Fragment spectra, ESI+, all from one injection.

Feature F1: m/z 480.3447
intense [>30%]: 104.1065 [C5H14NO+], 124.9999 [C2H6O4P+], 181.0267 [C5H10O5P+], 184.0740 [C5H15NO4P+], 480.3432 [C24H51NO6P+ (precursor)]. moderate [5-30%]: 86.0958 [C5H12N+], 240.1000 [C8H19NO5P+]. faint [<5%]: 166.0637 [C5H13NO3P+], 185.0763.
Composition C24H51NO6P+; not identified further. Likely class: Glycerophospholipids. tR 230 s.

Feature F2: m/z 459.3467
intense [>30%]: 121.1006 [C9H13+], 147.1174 [C11H15+], 149.0964 [C10H13O+], 149.1325 [C11H17+], 159.1179 [C12H15+], 161.1325 [C12H17+], 173.1325 [C13H17+], 175.1481 [C13H19+], 177.1634 [C13H21+], 187.1481 [C14H19+], 189.1637 [C14H21+], 201.1627 [C15H21+], 203.1813, 233.1547 [C15H21O2+].
Likely formula C29H46O4 ([M+H]+, ion C29H47O4+). Likely class: Prenol lipids. tR 244 s.

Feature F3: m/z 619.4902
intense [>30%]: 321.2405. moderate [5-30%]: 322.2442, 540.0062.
Composition C36H68NaO6+; not identified further. tR 283 s.

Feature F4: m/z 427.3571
intense [>30%]: 107.0850 [C8H11+], 109.1003 [C8H13+], 121.1012 [C9H13+], 133.1012 [C10H13+], 135.1170 [C10H15+], 147.1176 [C11H15+], 159.1174 [C12H15+], 161.1332 [C12H17+], 175.1487 [C13H19+], 177.1644 [C13H21+], 189.1648 [C14H21+], 201.1636 [C15H21+], 203.1799 [C15H23+], 409.3456 [C29H45O+ (loss of H2O)].
Composition C29H47O2+; not identified further. tR 276 s.

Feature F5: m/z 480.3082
intense [>30%]: 339.2893 [C21H39O3+]. moderate [5-30%]: 104.1075 [C5H14NO+], 109.0928, 115.0679, 134.0708, 135.1181 [C10H15+], 155.0430, 155.0797, 184.0729 [C5H15NO4P+], 265.2184, 265.2514 [C18H33O+], 308.2936 [C20H38NO+], 340.2877, 477.3652.
Composition C23H47NO7P+; not identified further. Likely class: Glycerophospholipids. tR 224 s.

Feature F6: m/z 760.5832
intense [>30%]: 184.0741 [C5H15NO4P+], 299.2582 [C18H35O3+]. moderate [5-30%]: 141.1271 [C9H17O+], 189.1646 [C14H21+], 203.1808 [C15H23+], 217.1956 [C16H25+], 247.2055 [C17H27O+], 253.2528 [C17H33O+], 263.2368 [C18H31O+], 281.2472 [C18H33O2+], 300.2616, 423.3604 [C23H52O4P+], 424.3633, 441.3716.
[M+H]+ of PC 34:1, C42H82NO8P (rule-based lipid annotation). tR 282 s.

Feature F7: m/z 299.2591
intense [>30%]: 79.0533 [C6H7+], 81.0699 [C6H9+], 91.0543 [C7H7+], 95.0854 [C7H11+], 105.0680, 107.0867 [C8H11+], 109.1006 [C8H13+], 119.0867 [C9H11+], 121.1013 [C9H13+], 123.1157 [C9H15+], 133.1026, 141.1291, 147.1156, 245.2273 [C18H29+ (loss of 3 H2O)].
Composition C18H35O3+; not identified further. Likely class: Fatty Acyls. tR 282 s.

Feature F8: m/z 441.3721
intense [>30%]: 107.0852 [C8H11+], 121.1011 [C9H13+], 133.1024 [C10H13+], 147.1169 [C11H15+], 149.1326 [C11H17+], 161.1325 [C12H17+], 163.1484 [C12H19+], 175.1483 [C13H19+], 189.1647 [C14H21+], 201.1647 [C15H21+], 203.1801 [C15H23+], 215.1794 [C16H23+], 229.1952 [C17H25+], 423.3606 [C30H47O+ (loss of H2O)].
Neutral formula C30H48O2 ([M+H]+); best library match Soyaspongenol C, SMILES CC1(C)C=CC2(C)CCC3(C)C(=CCC4C5(C)CCC(O)C(C)(CO)C5CCC43C)C2C1. (Prenol lipids). tR 279 s.

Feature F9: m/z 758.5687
intense [>30%]: 184.0737 [C5H15NO4P+]. moderate [5-30%]: 185.0770, 756.5616. faint [<5%]: 125.0007 [C2H6O4P+].
PC 34:2, C42H80NO8P, [M+H]+; phosphatidylcholine by its class-specific fragments. tR 425 s.

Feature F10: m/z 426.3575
intense [>30%]: 85.0279 [C4H5O2+], 426.3563 [C25H48NO4+ (precursor)]. moderate [5-30%]: 107.0864 [C8H11+], 109.1006 [C8H13+], 121.0995, 144.1031 [C7H14NO2+], 145.1017 [C11H13+], 147.1147, 149.0990, 151.0732, 159.1161 [C12H15+], 177.1647 [C13H21+], 189.1627 [C14H21+], 367.2823 [C22H39O4+ (loss of C3H9N)].
Level 3: CAR 18:1 | C25H47NO4 | [M+H]+. Double-bond position and branching are not determined. tR 248 s.

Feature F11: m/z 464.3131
intense [>30%]: 292.3004 [C20H38N+], 310.3110 [C20H40NO+]. moderate [5-30%]: 95.0845 [C7H11+], 109.1020 [C8H13+], 155.0125, 293.3040, 311.3137, 390.2751 [C20H41NO4P+ (loss of C3H6O2)], 464.3130 [C23H47NO6P+ (precursor)]. faint [<5%]: 98.9836 [H4O4P+], 391.2793, 446.3028 [C23H45NO5P+ (loss of H2O)].
Likely formula C23H46NO6P ([M+H]+, ion C23H47NO6P+). Likely class: Glycerophospholipids. tR 235 s.
Ranked candidates for C23H46NO6P [M+H]+: CCCCCC=CCC=CCCCCCCCCNCCOP(=O)(O)OCC(O)CO (in silico), p=14%; not listed, p=86%

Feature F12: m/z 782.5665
intense [>30%]: 146.9822 [C2H5NaO4P+], 184.0742. moderate [5-30%]: 185.0780, 577.5176, 597.4812, 599.5009, 600.5021, 723.4904 [C39H73NaO8P+ (loss of C3H9N)], 724.4937 [C38H72NNaO8P+ (loss of C4H10)], 782.5657 [C42H82NNaO8P+ (precursor)]. faint [<5%]: 164.9934 [C2H7NaO5P+], 780.5503.
Composition C42H82NNaO8P+; not identified further. Likely class: Glycerophospholipids. tR 339 s.

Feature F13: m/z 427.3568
intense [>30%]: 105.0692 [C8H9+], 107.0846 [C8H11+], 119.0862 [C9H11+], 121.1001 [C9H13+], 133.1012 [C10H13+], 145.1019 [C11H13+], 147.1167 [C11H15+], 159.1165 [C12H15+], 161.1333 [C12H17+], 173.1325 [C13H17+], 175.1472 [C13H19+], 189.1642 [C14H21+], 201.1629 [C15H21+], 205.1597 [C14H21O+].
Tentative composition C29H47O2+. tR 236 s.

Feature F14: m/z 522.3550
intense [>30%]: 184.0743. moderate [5-30%]: 104.1069 [C5H14NO+], 124.9998 [C2H6O4P+], 522.3545 [C26H53NO7P+ (precursor)]. faint [<5%]: 185.0771.
Lipid: LPC 18:1 (C26H52NO7P, [M+H]+). tR 227 s.

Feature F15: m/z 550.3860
intense [>30%]: 184.0739 [C5H15NO4P+]. moderate [5-30%]: 104.1067 [C5H14NO+], 124.9972, 185.0751, 345.2453, 550.3834 [C28H57NO7P+ (precursor)]. faint [<5%]: 258.1102 [C8H21NO6P+].
Lipid LPC 20:1 (C28H56NO7P, [M+H]+); chains and positions are not fixed. tR 271 s.

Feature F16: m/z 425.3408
intense [>30%]: 105.0704 [C8H9+], 119.0856 [C9H11+], 121.1015 [C9H13+], 133.1011 [C10H13+], 145.1016 [C11H13+], 149.1328 [C11H17+], 159.1175 [C12H15+], 161.1327 [C12H17+], 163.1495, 175.1480 [C13H19+], 187.1494 [C14H19+], 201.1644 [C15H21+], 205.1591 [C14H21O+], 245.1897 [C17H25O+].
Composition C29H45O2+; not identified further. tR 257 s.

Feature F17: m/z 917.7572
intense [>30%]: 423.3615 [C30H47O+], 441.3728 [C30H49O2+]. moderate [5-30%]: 163.1485 [C12H19+], 189.1644 [C14H21+], 203.1799 [C15H23+], 207.1748 [C14H23O+], 215.1794 [C16H23+], 217.1957 [C16H25+], 219.1749 [C15H23O+], 221.1912 [C15H25O+], 233.1910 [C16H25O+], 247.2059 [C17H27O+], 424.3648, 442.3762.
Composition C60H101O6+; not identified further. Likely class: Prenol lipids. tR 280 s.

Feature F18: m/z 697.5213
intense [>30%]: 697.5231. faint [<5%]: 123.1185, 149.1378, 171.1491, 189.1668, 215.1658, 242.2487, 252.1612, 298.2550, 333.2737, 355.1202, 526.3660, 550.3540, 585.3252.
No annotation. tR 280 s.

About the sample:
Sample origin: Mus musculus
Acquired on: impact
Study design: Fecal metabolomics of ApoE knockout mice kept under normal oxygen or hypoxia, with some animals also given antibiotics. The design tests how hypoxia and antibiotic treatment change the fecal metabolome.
Material: feces
Genotype: ApoE knockout
Title: ApoE-Knockout Mice Hypoxia Antibiotics
